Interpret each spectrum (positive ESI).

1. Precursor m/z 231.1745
147.1164	1	C11H15+ loss of C5H8O
161.0957	17	C11H13O+ loss of C5H10
162.0990	1
175.1113	1	C12H15O+ loss of C4H8
185.1321	1	C14H17+ loss of C2H6O
189.1271	1	C13H17O+ loss of C3H6
213.1634	2	C16H21+ loss of H2O
231.1738	100	precursor
Call: The ion is C16H23O+. Confidence 0.99. Retention time: 477 s.

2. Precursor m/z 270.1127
105.0329	100	C7H5O+
210.0903	16	C14H12NO+ loss of C2H4O2
270.1138	34	precursor
Call: The ion is C16H16NO3+. Confidence 0.99. Retention time: 486 s.

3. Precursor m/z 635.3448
180.1015	9	C10H14NO2+
192.0651	5	C10H10NO3+
289.1539	100	C16H21N2O3+
299.1381	10	C17H19N2O3+
303.1694	5	C17H23N2O3+
331.1644	13	C18H23N2O4+
385.1743	5	C21H25N2O5+
510.2580	7	C28H36N3O6+
Call: Ion C35H47N4O7+, likely [M+H]+ of C35H46N4O7; structure open. Class: Tetrapyrroles and derivatives. Confidence 0.96. Retention time: 487 s.

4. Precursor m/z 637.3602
166.0858	8	C9H12NO2+
180.1013	12	C10H14NO2+
208.0963	19	C11H14NO3+
289.1540	100	C16H21N2O3+
291.1696	65	C16H23N2O3+
299.1384	9	C17H19N2O3+
301.1534	7	C17H21N2O3+
303.1694	5	C17H23N2O3+
305.1853	5	C17H25N2O3+
331.1642	14	C18H23N2O4+
333.1800	8	C18H25N2O4+
512.2735	5	C28H38N3O6+
Call: Ion C35H49N4O7+, likely [M+H]+ of C35H48N4O7; structure open. Class: Tetrapyrroles and derivatives. Confidence 0.91. Retention time: 493 s.

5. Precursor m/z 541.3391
150.0916	4	C9H12NO+
328.2018	10
342.2164	80	C20H28N3O2+
370.2118	21	C21H28N3O3+
384.2271	61	C22H30N3O3+
402.2370	42	C22H32N3O4+
416.2528	100	C23H34N3O4+
454.2676	12	C26H36N3O4+ loss of C4H9NO
467.2985	15
509.3093	5	C29H41N4O4+ loss of CH4O
541.3414	38	precursor
Call: Ion C30H45N4O5+, likely [M+H]+ of C30H44N4O5; structure open. Confidence 0.90. Retention time: 494 s.

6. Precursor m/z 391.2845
95.0850	9	C7H11+
109.1009	8	C8H13+
145.1008	15	C11H13+
149.1315	9	C11H17+
159.1159	9	C12H15+
161.1316	10	C12H17+
189.1261	9	C13H17O+
245.1521	9	C16H21O2+
309.2566	100	C23H33+ loss of CH6O4
314.3040	18
315.3085	8
319.2407	9	C24H31+ loss of H8O4
331.0555	19
333.0711	21
337.2517	28	C24H33O+ loss of 3 H2O
355.2616	69	C24H35O2+ loss of 2 H2O
373.2328	9
373.2799	11
Call: Ion C24H39O4+, likely [M+H]+ of C24H38O4; structure open. Class: Steroids and steroid derivatives. Confidence 0.93. Retention time: 506 s.
Ranked candidates for C24H38O4 [M+H]+: 12-Ketolithocholic acid, CC(CCC(=O)O)C1CCC2C3CCC4CC(O)CCC4(C)C3CC(=O)C12C (0.14); 7beta-Hydroxy-12-oxo-5beta-cholan-24-oic Acid, CC(CCC(=O)O)C1CCC2C3C(O)CC4CCCCC4(C)C3CC(=O)C12C (0.05); CC(CC(O)C(=O)O)C1CCC2C3CCC4CCCCC4(C)C3CC(=O)C12C (0.03); something else (0.78)

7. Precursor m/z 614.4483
59.0488	91	C3H7O+
73.0642	25	C4H9O+
78.0427	16
97.0642	29	C6H9O+
114.0441	13
115.0752	98	C6H11O2+
117.0540	64	C5H9O3+
117.0907	100	C6H13O2+
126.0331	14
131.0694	39	C6H11O3+
155.1423	21	C10H19O+
175.1318	27	C9H19O3+
183.1741	25	C12H23O+
230.2471	19	C14H32NO+
231.1393	13
232.0702	14
307.7610	13
506.6039	14
Call: Ion C30H64NO11+, likely [M+NH4]+ of C30H60O11; structure open. Confidence 0.92. Retention time: 511 s.

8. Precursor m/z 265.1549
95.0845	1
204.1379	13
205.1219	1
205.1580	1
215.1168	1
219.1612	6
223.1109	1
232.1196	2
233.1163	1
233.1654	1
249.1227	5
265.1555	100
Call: Not annotated. Retention time: 511 s.

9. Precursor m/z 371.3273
268.2628	100	C17H34NO+
353.2473	4
Call: The ion is C21H43N2O3+. Confidence 1.00. Retention time: 516 s.

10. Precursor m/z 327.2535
99.0777	16
109.0984	9
121.0983	8
125.0931	8
127.1089	9
135.1139	15
141.1245	29
161.1321	12	C12H17+
163.1112	14	C11H15O+
169.1217	29	C10H17O2+
179.1427	9	C12H19O+
189.1095	12
231.2097	9	C17H27+ loss of C2H8O4
259.2049	15	C18H27O+ loss of CH8O3
277.2154	84	C18H29O2+ loss of CH6O2
295.1749	17
295.2259	100	C18H31O3+ loss of CH4O
309.1862	16
Call: Ion C19H35O4+, likely [M+H]+ of C19H34O4; structure open. Class: Fatty Acyls. Confidence 0.96. Retention time: 519 s.
Ranked candidates for C19H34O4 [M+H]+: CCCCCC(=O)CCCC(=O)CCCCCCCC(=O)OC (in silico) (0.09); methyl 9,12-dioxooctadecanoate, CCCCCCC(=O)CCC(=O)CCCCCCCC(=O)OC (0.07); something else (0.84)

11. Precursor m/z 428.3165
90.0545	17	C3H8NO2+
109.1007	4	C8H13+
135.1166	3	C10H15+
149.1320	4	C11H17+
199.1485	5
215.1786	8	C16H23+
228.2293	4
229.1577	5	C16H21O+
229.1940	5	C17H25+
256.2636	5
272.1855	9
321.2566	16	C24H33+
339.2674	23	C24H35O+ loss of C3H7NO2
353.8337	3
396.2860	3
410.2267	4
410.3083	4
428.3144	100	precursor
Call: The ion is C27H42NO3+. Class: Steroids and steroid derivatives. Confidence 0.99. Retention time: 519 s.

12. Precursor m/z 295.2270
95.0854	7	C7H11+
99.0805	11	C6H11O+
107.0857	8	C8H11+
109.1010	10	C8H13+
121.1012	9	C9H13+
133.1012	8	C10H13+
135.1166	10	C10H15+
151.1122	9	C10H15O+
161.1324	9	C12H17+
163.1126	10
165.1277	9	C11H17O+
179.1434	8
259.2063	9
275.0497	10
277.1583	8
277.2161	77	C18H29O2+ loss of H2O
289.0653	12
295.2254	100	precursor
Call: The ion is C18H31O3+. Confidence 1.00. Retention time: 524 s.

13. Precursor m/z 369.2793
107.0850	2	C8H11+
115.0750	6	C6H11O2+
145.1008	3	C11H13+
147.1165	3	C11H15+
159.1165	4	C12H15+
161.1322	3	C12H17+
185.1323	2	C14H17+
199.1478	5	C15H19+
209.1324	2	C16H17+
213.1634	8	C16H21+
227.1431	5	C16H19O+
227.1788	6	C17H23+
241.1947	5	C18H25+
259.1688	3	C17H23O2+
319.2415	6	C24H31+ loss of CH6O2
337.2521	10	C24H33O+ loss of CH4O
338.2554	3
369.2782	100	precursor
Call: The ion is C25H37O2+. Class: Steroids and steroid derivatives. Confidence 1.00. Retention time: 530 s.

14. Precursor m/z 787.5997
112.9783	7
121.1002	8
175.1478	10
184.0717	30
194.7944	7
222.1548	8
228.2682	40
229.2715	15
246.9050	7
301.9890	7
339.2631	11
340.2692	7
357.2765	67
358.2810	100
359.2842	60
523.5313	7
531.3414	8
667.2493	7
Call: No confident match or formula. Retention time: 531 s.

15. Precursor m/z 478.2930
59.8974	22
89.9343	22
120.0922	21
125.0953	22	C8H13O+
207.1015	26	C12H15O3+
231.2678	21
263.9412	24
337.2742	100
357.6882	27
363.1136	24
375.9651	25
402.2107	21
443.4376	23
446.2453	32
446.2934	27
450.3282	22
460.2540	26
Call: Level 3: LPE 18:2 | C23H44NO7P | [M+H]+. Retention time: 541 s.

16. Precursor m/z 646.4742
57.0699	5	C4H9+
71.0850	24	C5H11+
73.0646	6	C4H9O+
85.1008	16	C6H13+
87.0434	8	C4H7O2+
89.0591	100	C4H9O2+
107.0699	9	C4H11O3+
117.0904	11	C6H13O2+
127.1480	5	C9H19+
130.0861	4
131.0698	5	C6H11O3+
133.0853	80	C6H13O3+
177.1114	22	C8H17O4+
215.2017	4
Call: Ion C31H68NO12+, likely [M+NH4]+ of C31H64O12; structure open. Class: Organooxygen compounds. Confidence 0.98. Retention time: 543 s.
Ranked candidates for C31H64O12 [M+NH4]+: CCCCCCCCCOCCOCCOCCOCCOCCOCCOCCOCCOCCOCCOCCO (0.45); something else (0.55)

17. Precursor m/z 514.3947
57.0697	4	C4H9+
71.0851	21	C5H11+
73.0643	4	C4H9O+
85.1005	18	C6H13+
87.0435	6	C4H7O2+
89.0590	100	C4H9O2+
107.0694	7	C4H11O3+
117.0904	6	C6H13O2+
127.1474	4	C9H19+
133.0852	98	C6H13O3+
177.1111	27	C8H17O4+
215.2003	5	C13H27O2+
371.2263	5	C16H35O9+
Call: Ion C25H56NO9+, likely [M+NH4]+ of C25H52O9; structure open. Class: Organooxygen compounds. Confidence 0.93. Retention time: 544 s.
Ranked candidates for C25H52O9 [M+NH4]+: CCCCCCCCCOCCOCCOCCOCCOCCOCCOCCOCCO (0.46); CC(C)CCCCCCOCCOCCOCCOCCOCCOCCOCCOCCO (in silico) (0.03); something else (0.51)

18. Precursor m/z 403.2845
95.0848	8	C7H11+
97.0642	30	C6H9O+
109.0643	33	C7H9O+
123.0796	8	C8H11O+
159.1159	8	C12H15+
177.1267	11	C12H17O+
239.1799	7
257.1890	9	C18H25O+
277.1931	7
289.2146	7	C19H29O2+
317.2266	8
325.2502	14
335.2361	59	C24H31O+ loss of CH8O3
353.2465	67	C24H33O2+ loss of CH6O2
367.2629	17	C25H35O2+ loss of 2 H2O
371.2558	9	C24H35O3+ loss of CH4O
385.2724	100	C25H37O3+ loss of H2O
403.2830	90	precursor
Call: The ion is C25H39O4+. Class: Steroids and steroid derivatives. Confidence 1.00. Retention time: 561 s.

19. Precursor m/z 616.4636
57.0694	6	C4H9+
71.0851	17	C5H11+
73.0642	10	C4H9O+
85.1006	25	C6H13+
87.0435	8	C4H7O2+
89.0591	100	C4H9O2+
107.0695	8	C4H11O3+
117.0905	12	C6H13O2+
133.0853	88	C6H13O3+
141.1635	5
145.0856	7
177.1115	23	C8H17O4+
Call: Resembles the [M+NH4]+ spectrum of Polidocanol (CCCCCCCCCCCCOCCOCCOCCOCCOCCOCCOCCOCCOCCO, m/z 600.4681); the precursor differs by +O. Formula C30H62O11, [M+NH4]+. Reads as an extra oxygen (hydroxylated or oxidized form). The scaffold is a hypothesis. Retention time: 565 s.

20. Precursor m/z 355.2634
145.1005	10	C11H13+
149.1318	5	C11H17+
213.1629	2	C16H21+
215.1787	3	C16H23+
245.1526	5	C16H21O2+
259.1682	3	C17H23O2+ loss of C7H12
309.2564	60	C23H33+ loss of CH2O2
310.2597	3
323.2018	3
337.2509	11	C24H33O+ loss of H2O
355.2617	100	precursor
Call: The ion is C24H35O2+. Confidence 1.00. Retention time: 571 s.

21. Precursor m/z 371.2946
109.1007	3	C8H13+
121.1003	3	C9H13+
135.1162	4	C10H15+
147.1159	3	C11H15+
149.1320	4	C11H17+
161.1313	4	C12H17+
163.1473	3	C12H19+
175.1475	3	C13H19+
201.1638	4	C15H21+
215.1781	5	C16H23+
229.1939	3	C17H25+
243.2099	4	C18H27+
249.1828	3
261.1840	5	C17H25O2+
275.1994	5	C18H27O2+ loss of C7H12
326.3314	3
339.2667	4	C24H35O+ loss of CH4O
371.2953	100	precursor
Call: The ion is C25H39O2+. Class: Steroids and steroid derivatives. Confidence 1.00. Retention time: 572 s.

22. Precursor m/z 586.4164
59.0488	7	C3H7O+
71.0851	12	C5H11+
85.1005	8	C6H13+
89.0591	17	C4H9O2+
117.0540	100	C5H9O3+
133.0854	12	C6H13O3+
161.0801	11	C7H13O4+
Call: Ion C28H60NO11+, likely [M+NH4]+ of C28H56O11; structure open. Class: Carboxylic acids and derivatives. Confidence 0.96. Retention time: 574 s.
Ranked candidates for C28H56O11 [M+NH4]+: CCCCCCCCCOCCOCCOCCOCCOCCOCCOCCOCCOCC(=O)OC (in silico) (0.22); something else (0.78)

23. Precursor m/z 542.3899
59.0487	6	C3H7O+
71.0850	10	C5H11+
85.1007	8	C6H13+
89.0591	18	C4H9O2+
117.0540	100	C5H9O3+
133.0853	12	C6H13O3+
161.0802	10	C7H13O4+
177.1117	4	C8H17O4+
Call: Ion C26H56NO10+, likely [M+NH4]+ of C26H52O10; structure open. Class: Carboxylic acids and derivatives. Confidence 0.99. Retention time: 575 s.
Ranked candidates for C26H52O10 [M+NH4]+: CCCCCCCCCOCCOCCOCCOCCOCCOCCOCCOCC(=O)OC (in silico) (0.22); something else (0.78)

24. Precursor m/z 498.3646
71.0850	11	C5H11+
85.1006	7	C6H13+
89.0590	16	C4H9O2+
117.0539	100	C5H9O3+
133.0852	9	C6H13O3+
161.0800	12	C7H13O4+
Call: Ion C24H52NO9+, likely [M+NH4]+ of C24H48O9; structure open. Class: Carboxylic acids and derivatives. Confidence 0.98. Retention time: 576 s.
Ranked candidates for C24H48O9 [M+NH4]+: CCCCCCCCCOCCOCCOCCOCCOCCOCCOCC(=O)OC (in silico) (0.22); something else (0.78)

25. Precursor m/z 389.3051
95.0847	10	C7H11+
109.1007	17	C8H13+
135.1164	20	C10H15+
147.1164	13	C11H15+
149.1319	18	C11H17+
161.1324	10	C12H17+
193.1217	13	C12H17O2+
201.1631	10	C15H21+
243.1745	9
247.1671	10
275.2007	11
311.2722	48	C23H35+ loss of C2H6O3
321.2565	31	C24H33+ loss of CH8O3
339.2671	100	C24H35O+ loss of CH6O2
357.2783	44	C24H37O2+ loss of CH4O
371.2557	10
371.2934	62	C25H39O2+ loss of H2O
389.3070	11	precursor
Call: The ion is C25H41O3+. Class: Steroids and steroid derivatives. Confidence 1.00. Retention time: 591 s.

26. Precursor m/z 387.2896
115.0749	5
135.1163	5	C10H15+
147.1164	7	C11H15+
159.1165	7	C12H15+
161.1317	5	C12H17+
199.1475	5	C15H19+
213.1633	14	C16H21+
227.1788	8	C17H23+
229.1581	6	C16H21O+
241.1586	5
241.1939	7	C18H25+
261.1844	8	C17H25O2+
275.1996	9	C18H27O2+
319.2414	16	C24H31+ loss of CH8O3
337.2517	84	C24H33O+ loss of CH6O2
355.2622	100	C24H35O2+ loss of CH4O
369.2780	75	C25H37O2+ loss of H2O
387.2899	30	precursor
Call: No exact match. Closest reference: 12-Ketolithocholic acid, CC(CCC(=O)O)C1CCC2C3CCC4CC(O)CCC4(C)C3CC(=O)C12C ([M+H-H2O]+ 373.2737), shifted by +14.0157 (+CH2). That gives C25H39O3+. The formula is firmer than the structure. Retention time: 594 s.

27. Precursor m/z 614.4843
57.0700	13	C4H9+
59.0488	100	C3H7O+
71.0853	9	C5H11+
85.1007	12	C6H13+
87.0436	5	C4H7O2+
89.0590	39	C4H9O2+
101.0955	6	C6H13O+
115.1112	57	C7H15O+
117.0903	49	C6H13O2+
133.0854	48	C6H13O3+
173.1531	83	C10H21O2+
177.1116	12	C8H17O4+
311.2925	5	C20H39O2+
465.2113	5
492.6913	5
544.0668	5
566.8512	5
596.3004	5
Call: Ion C31H68NO10+, likely [M+NH4]+ of C31H64O10; structure open. Class: Organooxygen compounds. Confidence 0.97. Retention time: 601 s.

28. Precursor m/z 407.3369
57.0694	33	C4H9+
59.0487	32	C3H7O+
71.0850	100	C5H11+
83.0850	6	C6H11+
85.1005	18	C6H13+
89.0591	72
97.1006	9	C7H13+
103.0750	8	C5H11O2+
113.1316	7	C8H17+
117.0904	26	C6H13O2+
133.0853	59
135.1158	6	C10H15+
151.0952	10	C6H15O4+
177.1109	7
239.1475	12	C10H23O6+
375.2320	11
389.2432	6
407.3382	25	precursor
Call: Ion C22H47O6+, likely [M+H]+ of C22H46O6; structure open. Class: Organooxygen compounds. Confidence 0.92. Retention time: 606 s.
Ranked candidates for C22H46O6 [M+H]+: Laureth-5, CCCCCCCCCCCCOCCOCCOCCOCCOCCO (0.14); CCCCCCCCC(C)CCOCCOCCOCCOCCOCCO (0.04); something else (0.82)

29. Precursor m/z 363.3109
57.0695	31	C4H9+
59.0488	35	C3H7O+
71.0851	100	C5H11+
72.0884	4
83.0850	4	C6H11+
85.1006	7	C6H13+
89.0592	34
97.1007	7	C7H13+
107.0698	6	C4H11O3+
111.1161	4	C8H15+
113.1319	7	C8H17+
117.0905	25	C6H13O2+
133.0854	27
151.0962	7	C6H15O4+
195.1221	17	C8H19O5+
Call: Ion C20H43O5+, likely [M+H]+ of C20H42O5; structure open. Class: Organooxygen compounds. Confidence 0.99. Retention time: 607 s.
Ranked candidates for C20H42O5 [M+H]+: CCCCC(CC)COCC(C)OCC(C)OCC(C)OCC(C)O (0.17); CCCCCCCCOCC(C)OCC(C)OCC(C)OCC(C)O (0.14); 3,6,9,12-Tetraoxatetracosan-1-ol, CCCCCCCCCCCCOCCOCCOCCOCCO (0.07); 2-[2-[2-(2-octoxypropoxy)propoxy]propoxy]propan-1-ol, CCCCCCCCOC(C)COC(C)COC(C)COC(C)CO (0.04); CCCCC(CC)COC(C)COC(C)COC(C)COC(C)CO (0.03); something else (0.55)

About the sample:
Source given for the study: environmental samples
Acquired on: LTQ Orbitrap Elite
Method: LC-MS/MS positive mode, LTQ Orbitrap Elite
Material: seawater or river water
Extract: PPL solid-phase extraction
Site: Tijuana River
Setting: river water (Tijuana River)
Latitude and longitude as deposited: 32.55 N, 117.08 W
Dataset: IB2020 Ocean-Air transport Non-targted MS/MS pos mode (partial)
